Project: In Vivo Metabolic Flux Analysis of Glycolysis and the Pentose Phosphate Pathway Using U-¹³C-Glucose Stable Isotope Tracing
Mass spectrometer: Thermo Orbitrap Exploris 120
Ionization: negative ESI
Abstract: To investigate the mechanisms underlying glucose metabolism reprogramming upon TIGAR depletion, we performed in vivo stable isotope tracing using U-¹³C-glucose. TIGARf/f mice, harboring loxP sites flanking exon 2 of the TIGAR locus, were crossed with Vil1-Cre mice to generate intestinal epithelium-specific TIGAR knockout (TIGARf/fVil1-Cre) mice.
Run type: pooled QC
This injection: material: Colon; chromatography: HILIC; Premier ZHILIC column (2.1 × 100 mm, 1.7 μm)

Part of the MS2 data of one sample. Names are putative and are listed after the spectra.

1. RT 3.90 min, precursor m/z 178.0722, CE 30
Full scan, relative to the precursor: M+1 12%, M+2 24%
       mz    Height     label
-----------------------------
 178.0722       100 precursor
 160.0617        64 C6H10NO4-
  59.0140        52 C2H3O2-
  75.0090        52 C2H3O3-
  84.0456        32 C4H6NO-
  56.0506        20  C3H6N-
  70.0554        15
2. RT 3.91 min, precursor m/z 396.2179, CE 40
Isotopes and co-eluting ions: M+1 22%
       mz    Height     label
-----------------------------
 396.2184       100 precursor
 202.0788        70
 203.0869        64
 201.0710        23
 380.1867         8 C23H26NO4-
 351.1975         8 C23H27O3-
 201.0258         4
 366.2209         3
 283.1383         2
 174.7875         2
  59.0139         2
  95.8984         2
 167.1407         2
  77.0310         2
  95.0620         2
3. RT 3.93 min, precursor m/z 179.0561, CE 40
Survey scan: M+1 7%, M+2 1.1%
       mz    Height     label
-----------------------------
  75.0087       100 C2H3O3-
  77.0126        69
  59.0139        51 C2H3O2-
  76.0123        20
 163.0507        16
  73.0299        16 C3H5O2-
  89.0246        14 C3H5O3-
  71.0142        11 C3H3O2-
 101.0244        11 C4H5O3-
  60.0176         9
 145.0404         9
  81.0349         7  C5H5O-
 101.0136         7
  80.9654         6
  61.0180         6
  91.0292         6
 148.8809         6
 147.8739         6

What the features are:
1 (178.0722): The ion is C6H12NO5-. Confidence 0.99.
Ranked candidates for C6H13NO5 [M-H]-: 2-(2,3,4-trihydroxybutylamino)acetic acid, O=C(O)CNCC(O)C(O)CO: 13% | Tricine, O=C(O)CNC(CO)(CO)CO: 4% | 6-amino-2,3,5-trihydroxyhexanoic acid, NCC(O)CC(O)C(O)C(=O)O: 3% | something else: 80%
2 (396.2179): Formula C24H31NO4 ([M-H]-), rings plus double bonds: 10. No structure assigned.
3 (179.0561): The ion is C6H11O6-. Confidence 0.98.
